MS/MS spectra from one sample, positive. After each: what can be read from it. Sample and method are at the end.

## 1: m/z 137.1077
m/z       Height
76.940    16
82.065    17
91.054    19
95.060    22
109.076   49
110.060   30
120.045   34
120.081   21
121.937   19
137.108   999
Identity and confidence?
Ion C8H13N2+, likely [M+H]+ of C8H12N2; structure open. Estimated probability 0.99. Elutes at 0.6 min.
Annotated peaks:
m/z 82.065 C5H8N+
m/z 91.054 C7H7+
m/z 95.060 C5H7N2+
m/z 109.076 C6H9N2+
m/z 120.081 C8H10N+
m/z 137.108 C8H13N2+ precursor
Chance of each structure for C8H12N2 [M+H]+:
0.41 2-ethyl-3,5-dimethylpyrazine, CCc1ncc(C)nc1C
0.17 3-Ethyl-2,5-dimethylpyrazine, CCc1nc(C)cnc1C
0.05 2,3,5,6,7,8-hexahydrophthalazine, C1=C2CCCCC2=CNN1
0.37 not listed

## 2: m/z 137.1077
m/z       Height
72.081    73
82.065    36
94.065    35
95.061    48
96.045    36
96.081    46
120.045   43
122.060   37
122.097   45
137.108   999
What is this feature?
The ion is C8H13N2+. Estimated probability 0.95. Elutes at 0.7 min.
Annotated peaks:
m/z 72.081 C4H10N+
m/z 82.065 C5H8N+
m/z 94.065 C6H8N+
m/z 95.061 C5H7N2+
m/z 96.081 C6H10N+
m/z 137.108 C8H13N2+ precursor

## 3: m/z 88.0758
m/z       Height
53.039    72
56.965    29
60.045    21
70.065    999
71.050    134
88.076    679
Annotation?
The ion is C4H10NO+. Estimated probability 0.92. Elutes at 0.7 min.
Annotated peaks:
m/z 53.039 C4H5+
m/z 70.065 C4H8N+
m/z 71.050 C4H7O+
m/z 88.076 C4H10NO+ precursor

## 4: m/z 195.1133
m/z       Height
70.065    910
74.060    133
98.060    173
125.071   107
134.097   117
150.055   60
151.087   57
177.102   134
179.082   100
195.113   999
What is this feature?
The ion is C10H15N2O2+. Estimated probability 0.99. Elutes at 0.8 min.
Annotated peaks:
m/z 70.065 C4H8N+
m/z 74.060 C3H8NO+
m/z 98.060 C5H8NO+
m/z 125.071 C6H9N2O+
m/z 134.097 C9H12N+
m/z 150.055 C8H8NO2+
m/z 151.087 C8H11N2O+
m/z 177.102 C10H13N2O+
m/z 179.082 C9H11N2O2+
m/z 195.113 C10H15N2O2+ precursor

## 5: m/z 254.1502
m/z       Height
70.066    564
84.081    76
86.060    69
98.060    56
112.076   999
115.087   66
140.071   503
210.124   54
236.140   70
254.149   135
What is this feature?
Ion C12H20N3O3+, likely [M+H]+ of C12H19N3O3; structure open. Class: Carboxylic acids and derivatives. Estimated probability 0.91. Elutes at 0.7 min.
Annotated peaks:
m/z 70.066 C4H8N+
m/z 84.081 C5H10N+
m/z 86.060 C4H8NO+
m/z 98.060 C5H8NO+
m/z 112.076 C6H10NO+
m/z 115.087 C5H11N2O+
m/z 140.071 C7H10NO2+
m/z 210.124 C10H16N3O2+
m/z 236.140 C12H18N3O2+
m/z 254.149 C12H20N3O3+ precursor
Chance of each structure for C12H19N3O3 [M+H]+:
0.49 CC(=O)N1CCCC1C(=O)N1CCCC1C(N)=O
0.03 CC=C(NC(=O)C1CCCN1C(C)=O)C(=O)NC
0.48 not listed

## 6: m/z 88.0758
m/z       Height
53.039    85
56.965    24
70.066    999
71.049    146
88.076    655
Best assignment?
The ion is C4H10NO+. Estimated probability 1.00. Elutes at 0.8 min.
Annotated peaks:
m/z 53.039 C4H5+
m/z 70.066 C4H8N+
m/z 71.049 C4H7O+
m/z 88.076 C4H10NO+ precursor

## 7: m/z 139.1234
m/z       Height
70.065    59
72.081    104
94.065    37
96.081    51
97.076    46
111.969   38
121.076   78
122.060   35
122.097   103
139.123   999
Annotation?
The ion is C8H15N2+. Estimated probability 1.00. Elutes at 0.7 min.
Annotated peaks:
m/z 70.065 C4H8N+
m/z 72.081 C4H10N+
m/z 94.065 C6H8N+
m/z 96.081 C6H10N+
m/z 97.076 C5H9N2+
m/z 122.097 C8H12N+
m/z 139.123 C8H15N2+ precursor

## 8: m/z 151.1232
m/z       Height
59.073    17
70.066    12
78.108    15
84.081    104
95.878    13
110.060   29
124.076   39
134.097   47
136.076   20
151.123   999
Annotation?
The ion is C9H15N2+. Estimated probability 0.99. Elutes at 0.8 min.
Annotated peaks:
m/z 70.066 C4H8N+
m/z 84.081 C5H10N+
m/z 134.097 C9H12N+
m/z 151.123 C9H15N2+ precursor
Chance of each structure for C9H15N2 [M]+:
0.14 trimethyl(pyridin-2-ylmethyl)azanium, C[N+](C)(C)Cc1ccccn1
0.86 not listed

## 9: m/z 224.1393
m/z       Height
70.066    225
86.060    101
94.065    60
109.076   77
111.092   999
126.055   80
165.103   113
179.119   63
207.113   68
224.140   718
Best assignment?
The ion is C11H18N3O2+. Estimated probability 0.95. Elutes at 0.7 min.
Annotated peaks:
m/z 70.066 C4H8N+
m/z 86.060 C4H8NO+
m/z 94.065 C6H8N+
m/z 109.076 C6H9N2+
m/z 111.092 C6H11N2+
m/z 126.055 C6H8NO2+
m/z 165.103 C9H13N2O+
m/z 179.119 C10H15N2O+
m/z 207.113 C11H15N2O2+
m/z 224.140 C11H18N3O2+ precursor

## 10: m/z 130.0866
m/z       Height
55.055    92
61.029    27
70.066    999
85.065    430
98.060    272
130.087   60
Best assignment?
The ion is C6H12NO2+. Estimated probability 1.00. Elutes at 0.8 min.
Annotated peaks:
m/z 55.055 C4H7+
m/z 70.066 C4H8N+
m/z 85.065 C5H9O+
m/z 98.060 C5H8NO+
m/z 130.087 C6H12NO2+ precursor

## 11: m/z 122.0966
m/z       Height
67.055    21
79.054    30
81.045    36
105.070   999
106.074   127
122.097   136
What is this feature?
The ion is C8H12N+. Class: Benzene and substituted derivatives. Estimated probability 1.00. Elutes at 0.7 min.
Annotated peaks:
m/z 105.070 C8H9+
m/z 122.097 C8H12N+ precursor

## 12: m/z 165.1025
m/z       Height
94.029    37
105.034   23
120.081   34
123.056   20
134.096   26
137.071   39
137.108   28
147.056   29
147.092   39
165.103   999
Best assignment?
The ion is C9H13N2O+. Estimated probability 0.99. Elutes at 0.8 min.
Annotated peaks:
m/z 94.029 C5H4NO+
m/z 105.034 C7H5O+
m/z 120.081 C8H10N+
m/z 123.056 C6H7N2O+
m/z 137.071 C7H9N2O+
m/z 137.108 C8H13N2+
m/z 147.092 C9H11N2+
m/z 165.103 C9H13N2O+ precursor

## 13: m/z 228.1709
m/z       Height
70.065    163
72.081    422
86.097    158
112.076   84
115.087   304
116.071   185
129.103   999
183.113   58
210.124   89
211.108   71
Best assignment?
Ion formula probably C11H22N3O2+. Estimated probability 0.87. Elutes at 0.7 min.
Annotated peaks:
m/z 70.065 C4H8N+
m/z 72.081 C4H10N+
m/z 86.097 C5H12N+
m/z 112.076 C6H10NO+
m/z 115.087 C5H11N2O+
m/z 116.071 C5H10NO2+
m/z 129.103 C6H13N2O+
m/z 183.113 C9H15N2O2+

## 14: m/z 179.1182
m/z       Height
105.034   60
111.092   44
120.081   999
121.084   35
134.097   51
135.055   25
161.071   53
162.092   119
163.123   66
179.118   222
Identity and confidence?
The ion is C10H15N2O+. May be an in-source fragment. Estimated probability 1.00. Elutes at 0.7 min.
Annotated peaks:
m/z 105.034 C7H5O+
m/z 111.092 C6H11N2+
m/z 120.081 C8H10N+
m/z 134.097 C9H12N+
m/z 162.092 C10H12NO+
m/z 179.118 C10H15N2O+ precursor

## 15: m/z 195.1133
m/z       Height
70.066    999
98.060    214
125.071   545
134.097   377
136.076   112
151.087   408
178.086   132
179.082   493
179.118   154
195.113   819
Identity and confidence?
The ion is C10H15N2O2+. Estimated probability 0.91. Elutes at 0.8 min.
Annotated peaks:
m/z 70.066 C4H8N+
m/z 98.060 C5H8NO+
m/z 125.071 C6H9N2O+
m/z 134.097 C9H12N+
m/z 136.076 C8H10NO+
m/z 151.087 C8H11N2O+
m/z 178.086 C10H12NO2+
m/z 179.082 C9H11N2O2+
m/z 195.113 C10H15N2O2+ precursor

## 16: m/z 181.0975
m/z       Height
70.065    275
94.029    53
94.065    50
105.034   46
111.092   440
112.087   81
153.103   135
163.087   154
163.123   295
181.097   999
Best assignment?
The ion is C9H13N2O2+. Estimated probability 0.99. Elutes at 0.6 min.
Annotated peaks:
m/z 70.065 C4H8N+
m/z 94.029 C5H4NO+
m/z 94.065 C6H8N+
m/z 105.034 C7H5O+
m/z 111.092 C6H11N2+
m/z 153.103 C8H13N2O+
m/z 163.087 C9H11N2O+
m/z 181.097 C9H13N2O2+ precursor

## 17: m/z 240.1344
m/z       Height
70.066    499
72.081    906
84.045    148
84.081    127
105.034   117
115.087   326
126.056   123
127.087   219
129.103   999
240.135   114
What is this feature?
Ion C11H18N3O3+, likely [M+H]+ of C11H17N3O3; structure open. Estimated probability 0.76. Elutes at 0.8 min.
Annotated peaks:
m/z 70.066 C4H8N+
m/z 72.081 C4H10N+
m/z 84.045 C4H6NO+
m/z 84.081 C5H10N+
m/z 105.034 C7H5O+
m/z 115.087 C5H11N2O+
m/z 126.056 C6H8NO2+
m/z 127.087 C6H11N2O+
m/z 129.103 C6H13N2O+
m/z 240.135 C11H18N3O3+ precursor
Chance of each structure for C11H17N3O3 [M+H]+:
0.21 O=C1CCC(C(=O)NCC(=O)N2CCCC2)N1
0.79 not listed

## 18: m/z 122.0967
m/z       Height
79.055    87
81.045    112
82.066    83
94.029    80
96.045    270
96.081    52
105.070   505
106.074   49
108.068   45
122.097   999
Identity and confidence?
The ion is C8H12N+. Estimated probability 1.00. Elutes at 0.8 min.
Annotated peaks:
m/z 79.055 C6H7+
m/z 82.066 C5H8N+
m/z 96.081 C6H10N+
m/z 105.070 C8H9+
m/z 122.097 C8H12N+ precursor

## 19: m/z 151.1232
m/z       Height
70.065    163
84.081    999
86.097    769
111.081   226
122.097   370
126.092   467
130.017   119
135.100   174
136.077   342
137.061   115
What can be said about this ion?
The ion is C9H15N2+. Estimated probability 0.97. Elutes at 0.8 min.
Annotated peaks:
m/z 70.065 C4H8N+
m/z 84.081 C5H10N+
m/z 86.097 C5H12N+
m/z 122.097 C8H12N+

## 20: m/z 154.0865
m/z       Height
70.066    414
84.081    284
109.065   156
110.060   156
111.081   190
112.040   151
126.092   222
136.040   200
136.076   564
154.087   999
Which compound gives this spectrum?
The ion is C8H12NO2+. Estimated probability 1.00. Elutes at 0.7 min.
Annotated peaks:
m/z 70.066 C4H8N+
m/z 84.081 C5H10N+
m/z 109.065 C7H9O+
m/z 110.060 C6H8NO+
m/z 111.081 C7H11O+
m/z 112.040 C5H6NO2+
m/z 126.092 C7H12NO+
m/z 136.076 C8H10NO+
m/z 154.087 C8H12NO2+ precursor

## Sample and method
Source: Homo sapiens
Instrument: Q Exactive
This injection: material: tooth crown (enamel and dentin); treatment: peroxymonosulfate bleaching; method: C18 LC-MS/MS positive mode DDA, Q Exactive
Study: phase 3 300 human teeth samples
MassIVE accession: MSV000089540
